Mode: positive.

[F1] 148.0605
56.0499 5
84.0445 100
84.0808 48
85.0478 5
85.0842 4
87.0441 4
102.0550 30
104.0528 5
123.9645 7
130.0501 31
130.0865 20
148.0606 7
The ion is C5H10NO4+. Class: Carboxylic acids and derivatives. May be an in-source fragment. (p = 1.00). Elutes at 0.4 min.
Peak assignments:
148.0606 C5H10NO4+ (precursor)
130.0501 C5H8NO3+
102.0550 C4H8NO2+
84.0445 C4H6NO+
56.0499 C3H6N+

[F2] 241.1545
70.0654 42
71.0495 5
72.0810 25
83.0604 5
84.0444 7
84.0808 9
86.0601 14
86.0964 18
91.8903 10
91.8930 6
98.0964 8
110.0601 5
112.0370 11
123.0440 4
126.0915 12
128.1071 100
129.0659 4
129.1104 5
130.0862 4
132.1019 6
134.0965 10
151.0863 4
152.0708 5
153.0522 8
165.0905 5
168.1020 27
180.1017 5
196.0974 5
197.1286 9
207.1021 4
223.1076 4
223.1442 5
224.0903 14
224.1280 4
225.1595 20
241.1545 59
Ion C12H21N2O3+, likely [M+H]+ of C12H20N2O3; structure open. (p = 0.82). Elutes at 0.6 min.
Peak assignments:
241.1545 C12H21N2O3+ (precursor)
223.1442 C12H19N2O2+
197.1286 C10H17N2O2+
196.0974 C10H14NO3+
180.1017 C10H14NO2+
168.1020 C9H14NO2+
165.0905 C10H13O2+
152.0708 C8H10NO2+
151.0863 C8H11N2O+
134.0965 C9H12N+
132.1019 C6H14NO2+
129.0659 C5H9N2O2+
128.1071 C7H14NO+
126.0915 C7H12NO+
123.0440 C7H7O2+
110.0601 C6H8NO+
98.0964 C6H12N+
86.0964 C5H12N+
86.0601 C4H8NO+
84.0808 C5H10N+
84.0444 C4H6NO+
83.0604 C4H7N2+
72.0810 C4H10N+
71.0495 C4H7O+
70.0654 C4H8N+

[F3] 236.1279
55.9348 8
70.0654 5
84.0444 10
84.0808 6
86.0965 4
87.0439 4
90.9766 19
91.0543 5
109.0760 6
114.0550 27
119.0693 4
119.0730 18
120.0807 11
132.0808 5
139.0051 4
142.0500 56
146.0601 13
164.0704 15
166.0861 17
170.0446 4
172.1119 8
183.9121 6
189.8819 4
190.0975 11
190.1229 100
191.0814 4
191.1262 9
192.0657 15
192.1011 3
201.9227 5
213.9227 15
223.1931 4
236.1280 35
Ion C13H18NO3+, likely [M+H]+ of C13H17NO3; structure open. Class: Carboxylic acids and derivatives. (p = 0.95). Elutes at 1.1 min.
Peak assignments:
236.1280 C13H18NO3+ (precursor)
192.0657 C10H10NO3+
190.1229 C12H16NO+
172.1119 C12H14N+
166.0861 C9H12NO2+
164.0704 C9H10NO2+
146.0601 C9H8NO+
142.0500 C6H8NO3+
132.0808 C9H10N+
120.0807 C8H10N+
119.0730 C8H9N+•
114.0550 C5H8NO2+
91.0543 C7H7+
87.0439 C4H7O2+
86.0965 C5H12N+
84.0808 C5H10N+
84.0444 C4H6NO+
70.0654 C4H8N+

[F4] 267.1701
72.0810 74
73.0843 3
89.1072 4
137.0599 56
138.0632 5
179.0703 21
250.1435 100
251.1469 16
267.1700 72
The ion is C14H23N2O3+. Class: Phenols. (p = 1.00). Elutes at 1.0 min.
Peak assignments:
267.1700 C14H23N2O3+ (precursor)
250.1435 C14H20NO3+
179.0703 C10H11O3+
137.0599 C8H9O2+
72.0810 C4H10N+

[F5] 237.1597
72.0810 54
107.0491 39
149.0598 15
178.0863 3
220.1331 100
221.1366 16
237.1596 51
Ion C13H21N2O2+, likely [M+H]+ of C13H20N2O2; structure open. Class: Benzene and substituted derivatives. (p = 0.96). Elutes at 0.7 min.
Candidates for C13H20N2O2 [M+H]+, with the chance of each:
N-(4-aminobutyl)-3-(2-hydroxyphenyl)propanamide, NCCCCNC(=O)CCc1ccccc1O 10%
N-(4-aminobutyl)-3-(4-hydroxyphenyl)propanimidic acid, NCCCCNC(=O)CCc1ccc(O)cc1 8%
NCCCCNC(=O)CCc1cccc(O)c1 (in silico) 3%
not listed 79%
Peak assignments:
237.1596 C13H21N2O2+ (precursor)
220.1331 C13H18NO2+
149.0598 C9H9O2+
107.0491 C7H7O+
72.0810 C4H10N+

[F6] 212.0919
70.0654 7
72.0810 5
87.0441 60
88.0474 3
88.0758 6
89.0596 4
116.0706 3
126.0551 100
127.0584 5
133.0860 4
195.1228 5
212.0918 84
Ion C10H14NO4+, likely [M+H]+ of C10H13NO4; structure open. (p = 0.88). Elutes at 0.8 min.
Candidates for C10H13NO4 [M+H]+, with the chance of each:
4-(3-hydroxy-2-methyl-4-oxo-1-pyridinyl)butanoic acid, Cc1c(O)c(=O)ccn1CCCC(=O)O 12%
4-[5-hydroxy-2-(hydroxymethyl)pyridin-1-ium-1-yl]butanoate, O=C([O-])CCC[n+]1cc(O)ccc1CO 4%
not listed 84%
Peak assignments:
212.0918 C10H14NO4+ (precursor)
126.0551 C6H8NO2+
88.0758 C4H10NO+
87.0441 C4H7O2+
72.0810 C4H10N+
70.0654 C4H8N+

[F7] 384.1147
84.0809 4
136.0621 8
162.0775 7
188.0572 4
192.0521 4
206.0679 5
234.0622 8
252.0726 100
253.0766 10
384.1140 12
C14H17N5O8, seen as [M+H]+. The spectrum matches S-N6-succinyladenosine, O=C(O)CC(Nc1ncnc2c1ncn2C1OC(CO)C(O)C1O)C(=O)O (MSI level 2). Compound class: Nucleosides, nucleotides, and analogues / Purine nucleosides. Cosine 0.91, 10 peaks. Elutes at 0.7 min.
Peak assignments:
384.1140 C14H18N5O8+ (precursor)
252.0726 C9H10N5O4+ (*n1cnc2c(NC(CC(=O)O)C(=O)O)ncnc21)
234.0622 C9H8N5O3+
206.0679 C8H8N5O2+
192.0521 C7H6N5O2+
188.0572 C8H6N5O+
162.0775 C7H8N5+
136.0621 C5H6N5+ protonated adenine

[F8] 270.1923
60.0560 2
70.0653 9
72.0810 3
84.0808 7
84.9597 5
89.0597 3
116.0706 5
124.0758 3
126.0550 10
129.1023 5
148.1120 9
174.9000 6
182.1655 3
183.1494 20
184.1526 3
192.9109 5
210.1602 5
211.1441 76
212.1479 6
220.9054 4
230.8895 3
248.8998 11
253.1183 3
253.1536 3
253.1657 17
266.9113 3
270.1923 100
Ion C12H24N5O2+, likely [M+H]+ of C12H23N5O2; structure open. (p = 0.72). Elutes at 0.8 min.
Candidates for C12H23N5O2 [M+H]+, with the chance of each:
cyclo(L-Leu-Arg), CC(C)CC1NC(=O)C(CCCNC(=N)N)NC1=O 33%
CCC(C)C1NC(=O)C(CCCNC(=N)N)NC1=O (in silico) 5%
not listed 62%
Peak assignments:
270.1923 C12H24N5O2+ (precursor)
253.1657 C12H21N4O2+
211.1441 C11H19N2O2+
210.1602 C11H20N3O+
183.1494 C10H19N2O+
148.1120 C10H14N+
129.1023 C6H13N2O+
126.0550 C6H8NO2+
116.0706 C5H10NO2+
84.0808 C5H10N+
72.0810 C4H10N+
70.0653 C4H8N+

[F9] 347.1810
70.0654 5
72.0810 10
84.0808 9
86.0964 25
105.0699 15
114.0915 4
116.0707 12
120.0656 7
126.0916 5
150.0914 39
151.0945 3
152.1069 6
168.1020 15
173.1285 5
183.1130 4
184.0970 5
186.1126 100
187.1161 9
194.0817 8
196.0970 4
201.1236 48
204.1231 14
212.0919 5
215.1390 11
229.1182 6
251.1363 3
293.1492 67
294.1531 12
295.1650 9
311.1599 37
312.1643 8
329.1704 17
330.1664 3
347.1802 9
Ion C15H27N2O7+, likely [M+H]+ of C15H26N2O7; structure open. Class: Carboxylic acids and derivatives. (p = 0.74). Elutes at 0.6 min.
Peak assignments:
347.1802 C15H27N2O7+ (precursor)
329.1704 C15H25N2O6+
311.1599 C15H23N2O5+
293.1492 C15H21N2O4+
229.1182 C10H17N2O4+
215.1390 C10H19N2O3+
212.0919 C10H14NO4+
204.1231 C9H18NO4+
201.1236 C9H17N2O3+
186.1126 C9H16NO3+
184.0970 C9H14NO3+
173.1285 C8H17N2O2+
168.1020 C9H14NO2+
152.1069 C9H14NO+
150.0914 C9H12NO+
126.0916 C7H12NO+
120.0656 C4H10NO3+
116.0707 C5H10NO2+
114.0915 C6H12NO+
105.0699 C8H9+
86.0964 C5H12N+
84.0808 C5H10N+
72.0810 C4H10N+
70.0654 C4H8N+

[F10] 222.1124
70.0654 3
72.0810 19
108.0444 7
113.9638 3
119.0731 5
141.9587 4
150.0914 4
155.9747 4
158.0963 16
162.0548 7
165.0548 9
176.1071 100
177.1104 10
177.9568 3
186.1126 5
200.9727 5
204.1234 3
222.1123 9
Ion C12H16NO3+, likely [M+H]+ of C12H15NO3; structure open. (p = 0.90). Elutes at 0.7 min.
Candidates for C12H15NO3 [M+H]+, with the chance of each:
2-(2-oxopropylamino)-3-phenylpropanoic acid, CC(=O)CNC(Cc1ccccc1)C(=O)O 54%
not listed 46%
Peak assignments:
222.1123 C12H16NO3+ (precursor)
176.1071 C11H14NO+
165.0548 C9H9O3+
162.0548 C9H8NO2+
158.0963 C11H12N+
108.0444 C6H6NO+
72.0810 C4H10N+

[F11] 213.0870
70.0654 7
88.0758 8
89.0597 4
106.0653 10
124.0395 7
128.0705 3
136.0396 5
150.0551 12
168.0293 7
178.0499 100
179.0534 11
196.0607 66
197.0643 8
Ion C9H13N2O4+, likely [M+NH4]+ of C9H9NO4; structure open. (p = 0.70). Elutes at 1.1 min.
Peak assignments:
196.0607 C9H10NO4+
178.0499 C9H8NO3+
168.0293 C7H6NO4+
150.0551 C8H8NO2+
136.0396 C7H6NO2+
124.0395 C6H6NO2+
106.0653 C7H8N+
89.0597 C4H9O2+
88.0758 C4H10NO+
70.0654 C4H8N+

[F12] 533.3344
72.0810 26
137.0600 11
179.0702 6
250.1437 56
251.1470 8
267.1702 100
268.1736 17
The ion is C28H45N4O6+. Class: Phenols. (p = 0.95). Elutes at 1.0 min.
Peak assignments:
267.1702 C14H23N2O3+
250.1437 C14H20NO3+
179.0702 C10H11O3+
137.0600 C8H9O2+
72.0810 C4H10N+

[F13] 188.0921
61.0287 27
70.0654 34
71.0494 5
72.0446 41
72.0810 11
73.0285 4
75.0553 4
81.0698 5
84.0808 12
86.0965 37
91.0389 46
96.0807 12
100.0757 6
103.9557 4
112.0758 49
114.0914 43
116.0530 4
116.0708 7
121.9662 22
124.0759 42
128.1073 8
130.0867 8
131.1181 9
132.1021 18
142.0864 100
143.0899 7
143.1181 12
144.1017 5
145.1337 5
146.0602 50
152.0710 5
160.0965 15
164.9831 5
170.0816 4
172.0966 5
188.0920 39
The ion is C8H14NO4+. (p = 0.98). Elutes at 0.9 min.
Peak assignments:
188.0920 C8H14NO4+ (precursor)
170.0816 C8H12NO3+
160.0965 C7H14NO3+
152.0710 C8H10NO2+
144.1017 C7H14NO2+
142.0864 C7H12NO2+
132.1021 C6H14NO2+
130.0867 C6H12NO2+
124.0759 C7H10NO+
116.0708 C5H10NO2+
114.0914 C6H12NO+
112.0758 C6H10NO+
100.0757 C5H10NO+
96.0807 C6H10N+
91.0389 C3H7O3+
86.0965 C5H12N+
84.0808 C5H10N+
81.0698 C6H9+
72.0810 C4H10N+
72.0446 C3H6NO+
71.0494 C4H7O+
70.0654 C4H8N+
61.0287 C2H5O2+

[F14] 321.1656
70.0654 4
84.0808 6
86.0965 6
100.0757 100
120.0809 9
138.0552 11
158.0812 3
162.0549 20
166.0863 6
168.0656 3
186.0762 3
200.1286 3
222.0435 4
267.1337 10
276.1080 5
Ion formula probably C13H25N2O7+. (p = 0.83). Elutes at 0.5 min.
Candidates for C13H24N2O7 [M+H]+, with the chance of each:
CC(=O)NC1C(OCCCCC(N)=O)OC(CO)C(O)C1O 15%
CCCC(OC1OC(CO)C(O)C(O)C1NC(C)=O)C(N)=O 15%
CNC(COC1OC(CO)C(O)C(O)C1NC(C)=O)C(C)=O 12%
CC(=O)NC1C(OC(C)C(N)C(C)=O)OC(CO)C(O)C1O 6%
not listed 52%
Peak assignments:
276.1080 C11H18NO7+
267.1337 C13H19N2O4+
166.0863 C9H12NO2+
162.0549 C9H8NO2+
138.0552 C7H8NO2+
120.0809 C8H10N+
100.0757 C5H10NO+
86.0965 C5H12N+
84.0808 C5H10N+
70.0654 C4H8N+

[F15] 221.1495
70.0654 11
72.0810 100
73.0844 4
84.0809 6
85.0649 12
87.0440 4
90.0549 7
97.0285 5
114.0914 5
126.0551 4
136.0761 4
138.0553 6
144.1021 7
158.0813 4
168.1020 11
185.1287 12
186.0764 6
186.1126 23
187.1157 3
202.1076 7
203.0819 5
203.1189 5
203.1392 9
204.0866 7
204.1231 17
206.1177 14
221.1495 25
Ion C9H21N2O4+, likely [M+H]+ of C9H20N2O4; structure open. Class: Organooxygen compounds. (p = 0.94). Elutes at 0.5 min.
Candidates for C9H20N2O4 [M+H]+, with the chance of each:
NCCCCNCC(=O)C(O)C(O)CO (in silico) 18%
2-(4-aminobutylamino)oxane-3,4,5-triol, NCCCCNC1OCC(O)C(O)C1O 7%
not listed 75%
Peak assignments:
221.1495 C9H21N2O4+ (precursor)
204.1231 C9H18NO4+
203.1392 C9H19N2O3+
186.1126 C9H16NO3+
185.1287 C9H17N2O2+
168.1020 C9H14NO2+
158.0813 C7H12NO3+
144.1021 C7H14NO2+
114.0914 C6H12NO+
97.0285 C5H5O2+
90.0549 C3H8NO2+
87.0440 C4H7O2+
85.0649 C5H9O+
84.0809 C5H10N+
72.0810 C4H10N+
70.0654 C4H8N+

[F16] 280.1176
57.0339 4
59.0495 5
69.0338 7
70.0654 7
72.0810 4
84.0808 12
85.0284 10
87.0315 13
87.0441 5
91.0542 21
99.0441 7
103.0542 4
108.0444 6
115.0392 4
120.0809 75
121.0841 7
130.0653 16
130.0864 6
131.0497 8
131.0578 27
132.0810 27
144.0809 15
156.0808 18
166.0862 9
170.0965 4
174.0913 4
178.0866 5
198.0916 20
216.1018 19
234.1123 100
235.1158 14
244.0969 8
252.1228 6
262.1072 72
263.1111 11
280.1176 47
The ion is C14H18NO5+. Class: Carboxylic acids and derivatives. (p = 0.99). Elutes at 0.6 min.
Peak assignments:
280.1176 C14H18NO5+ (precursor)
262.1072 C14H16NO4+
252.1228 C13H18NO4+
244.0969 C14H14NO3+
234.1123 C13H16NO3+
216.1018 C13H14NO2+
198.0916 C13H12NO+
178.0866 C10H12NO2+
174.0913 C11H12NO+
170.0965 C12H12N+
166.0862 C9H12NO2+
156.0808 C11H10N+
144.0809 C10H10N+
132.0810 C9H10N+
131.0497 C9H7O+
130.0864 C6H12NO2+
130.0653 C9H8N+
120.0809 C8H10N+
115.0392 C5H7O3+
108.0444 C6H6NO+
103.0542 C8H7+
99.0441 C5H7O2+
91.0542 C7H7+
87.0441 C4H7O2+
85.0284 C4H5O2+
84.0808 C5H10N+
72.0810 C4H10N+
70.0654 C4H8N+
69.0338 C4H5O+
59.0495 C3H7O+
57.0339 C3H5O+

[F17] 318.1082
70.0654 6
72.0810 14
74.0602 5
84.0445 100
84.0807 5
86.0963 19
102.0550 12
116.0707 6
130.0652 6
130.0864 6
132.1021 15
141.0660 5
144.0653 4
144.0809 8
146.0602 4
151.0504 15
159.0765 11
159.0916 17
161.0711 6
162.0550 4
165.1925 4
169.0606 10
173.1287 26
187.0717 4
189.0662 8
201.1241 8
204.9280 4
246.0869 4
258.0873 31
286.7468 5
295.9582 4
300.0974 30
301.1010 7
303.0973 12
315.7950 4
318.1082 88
Ion formula probably C15H16N3O5+. (p = 0.84). Elutes at 0.9 min.
Peak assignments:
318.1082 C15H16N3O5+ (precursor)
300.0974 C15H14N3O4+
258.0873 C13H12N3O3+
246.0869 C12H12N3O3+
189.0662 C10H9N2O2+
187.0717 C7H11N2O4+
169.0606 C7H9N2O3+
162.0550 C9H8NO2+
161.0711 C9H9N2O+
159.0916 C10H11N2+
159.0765 C6H11N2O3+
151.0504 C7H7N2O2+
146.0602 C9H8NO+
144.0809 C10H10N+
144.0653 C6H10NO3+
141.0660 C6H9N2O2+
130.0652 C9H8N+
116.0707 C5H10NO2+
102.0550 C4H8NO2+
84.0807 C5H10N+
84.0445 C4H6NO+
74.0602 C3H8NO+
72.0810 C4H10N+
70.0654 C4H8N+

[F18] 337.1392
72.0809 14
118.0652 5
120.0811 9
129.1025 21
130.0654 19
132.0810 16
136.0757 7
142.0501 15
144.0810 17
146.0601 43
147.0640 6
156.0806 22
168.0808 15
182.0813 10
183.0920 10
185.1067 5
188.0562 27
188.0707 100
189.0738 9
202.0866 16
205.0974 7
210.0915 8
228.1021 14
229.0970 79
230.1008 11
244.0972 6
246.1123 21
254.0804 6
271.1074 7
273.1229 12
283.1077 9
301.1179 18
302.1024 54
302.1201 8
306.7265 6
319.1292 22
Ion C16H21N2O6+, likely [M+H]+ of C16H20N2O6; structure open. (p = 0.97). Elutes at 1.1 min.
Candidates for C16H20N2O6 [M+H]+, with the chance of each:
NC(Cc1cn(C2OCC(O)C(O)C2O)c2ccccc12)C(=O)O 8%
NC(Cc1c(C2OCC(O)C(O)C2O)[nH]c2ccccc12)C(=O)O 8%
NC(Cc1cn(C2OC(CO)C(O)C2O)c2ccccc12)C(=O)O (in silico) 5%
O=C(O)C1Cc2c([nH]c3ccccc23)C(C(O)C(O)C(O)CO)N1 5%
not listed 74%
Peak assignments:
319.1292 C16H19N2O5+
302.1024 C16H16NO5+
301.1179 C16H17N2O4+
283.1077 C16H15N2O3+
273.1229 C15H17N2O3+
271.1074 C15H15N2O3+
254.0804 C15H12NO3+
246.1123 C14H16NO3+
244.0972 C14H14NO3+
229.0970 C13H13N2O2+
228.1021 C14H14NO2+
210.0915 C14H12NO+
205.0974 C11H13N2O2+
202.0866 C12H12NO2+
188.0707 C11H10NO2+
188.0562 C7H10NO5+
185.1067 C12H13N2+
183.0920 C12H11N2+
182.0813 C9H12NO3+
168.0808 C12H10N+
156.0806 C11H10N+
146.0601 C9H8NO+
144.0810 C10H10N+
142.0501 C6H8NO3+
136.0757 C8H10NO+
132.0810 C9H10N+
130.0654 C9H8N+
129.1025 C6H13N2O+
120.0811 C8H10N+
118.0652 C8H8N+
72.0809 C4H10N+

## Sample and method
Species: Homo sapiens
Acquired on: Q Exactive
Preparation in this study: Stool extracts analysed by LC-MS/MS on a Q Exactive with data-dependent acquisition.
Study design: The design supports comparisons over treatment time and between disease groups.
Time: week 6
Material: feces
Clinical group: ulcerative colitis
Project: Untargeted Metabolomics Samples UCSD
Repository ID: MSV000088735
